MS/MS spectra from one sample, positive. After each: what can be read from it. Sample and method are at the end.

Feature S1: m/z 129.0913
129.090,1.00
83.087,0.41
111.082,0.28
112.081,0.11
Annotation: Ion C7H13O2+, likely [M+H]+ of C7H12O2; structure open. Estimated probability 0.94. Elutes at 129 s.
Fragment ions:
- 83.087: C6H11+
- 111.082: C7H11O+
- 129.090: precursor
Possible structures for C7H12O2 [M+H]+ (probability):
- 5-propyloxolan-2-one, CCCC1CCC(=O)O1 15%
- 3-Methyl-2-hexenoic acid, CCCC(C)=CC(=O)O 3%
- CC1CCC(=O)OC1C 3%
- not listed 79%

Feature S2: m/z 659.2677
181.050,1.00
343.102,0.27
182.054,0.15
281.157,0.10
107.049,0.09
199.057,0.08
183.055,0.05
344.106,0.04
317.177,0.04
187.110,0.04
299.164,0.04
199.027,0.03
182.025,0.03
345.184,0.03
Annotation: Ion formula C34H43O13+; adduct and structure open. Estimated probability 0.91. Elutes at 218 s.
Fragment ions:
- 107.049: C7H7O+
- 181.050: C9H9O4+
- 187.110: C13H15O+
- 281.157: C12H25O7+
- 317.177: C19H25O4+
- 343.102: C15H19O9+

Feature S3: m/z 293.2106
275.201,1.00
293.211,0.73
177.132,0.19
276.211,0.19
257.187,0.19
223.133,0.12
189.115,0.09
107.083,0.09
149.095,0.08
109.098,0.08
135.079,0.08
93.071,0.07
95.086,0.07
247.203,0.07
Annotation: Ion formula C18H29O3+; adduct and structure open. Estimated probability 0.99. Elutes at 292 s.
Fragment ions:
- 93.071: C7H9+
- 95.086: C7H11+
- 135.079: C9H11O+
- 149.095: C10H13O+
- 223.133: C13H19O3+
- 257.187: C18H25O+
- 275.201: C18H27O2+
- 293.211: precursor

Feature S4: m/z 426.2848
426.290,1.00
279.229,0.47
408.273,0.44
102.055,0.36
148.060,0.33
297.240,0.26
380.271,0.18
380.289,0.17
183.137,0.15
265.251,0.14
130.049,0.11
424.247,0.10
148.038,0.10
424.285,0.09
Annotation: Best ion formula, uncertain: C23H40NO6+. Estimated probability 0.79. Elutes at 334 s.
Fragment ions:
- 102.055: C4H8NO2+
- 130.049: C5H8NO3+
- 148.038: C8H6NO2+
- 148.060: C5H10NO4+
- 183.137: C11H19O2+
- 265.251: C18H33O+
- 279.229: C18H31O2+
- 297.240: C18H33O3+
- 408.273: C23H38NO5+
- 426.290: precursor

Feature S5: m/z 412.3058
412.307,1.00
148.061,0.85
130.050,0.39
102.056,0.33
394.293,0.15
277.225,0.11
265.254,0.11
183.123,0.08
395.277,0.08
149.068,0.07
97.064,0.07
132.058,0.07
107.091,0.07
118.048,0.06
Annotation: Ion C23H42NO5+, likely [M+H]+ of C23H41NO5; structure open. Estimated probability 0.97. Elutes at 336 s.
Fragment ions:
- 97.064: C6H9O+
- 102.056: C4H8NO2+
- 130.050: C5H8NO3+
- 148.061: C5H10NO4+
- 265.254: C18H33O+
- 394.293: C23H40NO4+
- 395.277: C23H39O5+
- 412.307: precursor

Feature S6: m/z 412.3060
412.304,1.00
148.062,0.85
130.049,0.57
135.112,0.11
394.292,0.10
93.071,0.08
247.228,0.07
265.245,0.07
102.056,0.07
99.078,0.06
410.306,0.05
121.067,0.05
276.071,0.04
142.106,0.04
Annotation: Ion C23H42NO5+, likely [M+H]+ of C23H41NO5; structure open. Class: Carboxylic acids and derivatives. Estimated probability 0.97. Elutes at 399 s.
Fragment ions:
- 93.071: C7H9+
- 102.056: C4H8NO2+
- 130.049: C5H8NO3+
- 148.062: C5H10NO4+
- 247.228: C14H31O3+
- 394.292: C23H40NO4+
- 412.304: precursor

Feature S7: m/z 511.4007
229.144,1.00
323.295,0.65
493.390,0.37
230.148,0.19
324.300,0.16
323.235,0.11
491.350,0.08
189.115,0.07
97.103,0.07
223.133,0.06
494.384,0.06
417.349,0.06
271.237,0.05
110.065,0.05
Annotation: Ion C30H55O6+, likely [M+H]+ of C30H54O6; structure open. Estimated probability 0.93. Elutes at 507 s.
Fragment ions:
- 223.133: C13H19O3+
- 229.144: C12H21O4+
- 323.295: C21H39O2+
- 493.390: C30H53O5+
Possible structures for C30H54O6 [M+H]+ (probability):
- CCCCCCCCC=CCCCCCCCC(=O)OCC(C)OC(=O)CCCCCCCC(=O)O (in silico) 5%
- CCCCCCCCC=CCCCCCCCC(=O)OCCCOC(=O)CCCCCCCC(=O)O (in silico) 5%
- CCCCCCCCC=CCCCCCCCC(=O)OC(C)COC(=O)CCCCCCCC(=O)O (in silico) 4%
- not listed 86%

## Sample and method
Sample origin: Homo sapiens
Mass spectrometer: maXis
Preparation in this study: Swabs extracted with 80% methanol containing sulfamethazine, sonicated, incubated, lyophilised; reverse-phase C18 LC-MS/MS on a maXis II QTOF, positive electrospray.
Material: skin swab
Extract: 80% methanol
Clinical group: deceased
Method: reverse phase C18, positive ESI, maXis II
Treatment: decomposition of donor body outdoors
Project: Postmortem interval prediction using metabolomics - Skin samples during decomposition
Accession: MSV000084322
